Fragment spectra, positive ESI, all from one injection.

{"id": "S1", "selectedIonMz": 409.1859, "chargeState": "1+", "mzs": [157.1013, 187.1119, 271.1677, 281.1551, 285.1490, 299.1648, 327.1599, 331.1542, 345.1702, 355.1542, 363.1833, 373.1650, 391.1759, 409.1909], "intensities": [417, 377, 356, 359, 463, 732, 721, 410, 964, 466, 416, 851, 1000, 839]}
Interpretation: Unassigned. RT = 381 s

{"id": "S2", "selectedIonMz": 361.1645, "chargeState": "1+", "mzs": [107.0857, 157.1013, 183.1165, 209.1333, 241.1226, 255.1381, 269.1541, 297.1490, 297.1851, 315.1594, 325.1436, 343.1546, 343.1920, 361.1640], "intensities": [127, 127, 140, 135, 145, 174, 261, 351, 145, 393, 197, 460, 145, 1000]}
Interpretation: Ion formula C20H25O6+; adduct and structure open. Confidence 1.00. RT = 383 s.
Peaks:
  107.0857 C8H11+
  157.1013 C12H13+
  183.1165 C14H15+
  209.1333 C16H17+
  241.1226 C16H17O2+
  255.1381 C17H19O2+
  269.1541 C18H21O2+
  297.1490 C19H21O3+
  315.1594 C19H23O4+
  325.1436 C20H21O4+
  343.1546 C20H23O5+
  361.1640 precursor

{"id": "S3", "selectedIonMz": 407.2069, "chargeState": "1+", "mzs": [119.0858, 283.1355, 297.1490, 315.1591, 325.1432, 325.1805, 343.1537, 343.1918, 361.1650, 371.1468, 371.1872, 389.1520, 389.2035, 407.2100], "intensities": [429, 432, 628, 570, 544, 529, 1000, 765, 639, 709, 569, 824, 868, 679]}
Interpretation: Likely formula C22H30O7 ([M+H]+, ion C22H31O7+). Confidence 0.93. RT = 387 s.
Peaks:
  119.0858 C9H11+
  297.1490 C19H21O3+
  315.1591 C19H23O4+
  325.1432 C20H21O4+
  325.1805 C21H25O3+
  343.1537 C20H23O5+
  343.1918 C21H27O4+
  361.1650 C20H25O6+
  407.2100 precursor

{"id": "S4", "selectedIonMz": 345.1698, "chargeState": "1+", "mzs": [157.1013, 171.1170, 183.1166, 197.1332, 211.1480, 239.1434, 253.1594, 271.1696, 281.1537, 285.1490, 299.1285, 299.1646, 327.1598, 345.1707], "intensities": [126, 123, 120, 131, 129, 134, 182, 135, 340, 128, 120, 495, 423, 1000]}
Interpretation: Ion formula C20H25O5+; adduct and structure open. Confidence 1.00. RT = 388 s.
Peaks:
  157.1013 C12H13+
  171.1170 C13H15+
  183.1166 C14H15+
  197.1332 C15H17+
  211.1480 C16H19+
  239.1434 C17H19O+
  253.1594 C18H21O+
  271.1696 C18H23O2+
  281.1537 C19H21O2+
  285.1490 C18H21O3+
  299.1285 C18H19O4+
  299.1646 C19H23O3+
  327.1598 C20H23O4+
  345.1707 precursor

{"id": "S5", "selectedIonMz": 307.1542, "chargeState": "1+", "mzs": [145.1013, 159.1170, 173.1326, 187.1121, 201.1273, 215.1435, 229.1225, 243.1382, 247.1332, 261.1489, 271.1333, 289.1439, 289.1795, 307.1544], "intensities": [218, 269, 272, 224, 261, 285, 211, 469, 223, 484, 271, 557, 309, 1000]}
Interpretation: Ion formula C17H23O5+; adduct and structure open. Confidence 1.00. RT = 388 s.
Peaks:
  145.1013 C11H13+
  159.1170 C12H15+
  173.1326 C13H17+
  187.1121 C13H15O+
  201.1273 C14H17O+
  215.1435 C15H19O+
  229.1225 C15H17O2+
  243.1382 C16H19O2+
  247.1332 C15H19O3+
  261.1489 C16H21O3+
  271.1333 C17H19O3+
  289.1439 C17H21O4+
  307.1544 precursor

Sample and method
Source given for the study: environmental samples
MS platform: Q Exactive
Preparation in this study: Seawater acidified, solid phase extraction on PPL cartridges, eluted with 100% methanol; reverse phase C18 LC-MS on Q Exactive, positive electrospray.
Run details: method: C18 reverse phase, Q Exactive, positive ESI; setting: AMZ; material: dissolved organic matter from seawater (PPL extract); latitude and longitude as deposited: 18.50 N, 108.50 W; extract: solid phase extraction (PPL), methanol
Dataset: Lab ETNP 2017 and 2018
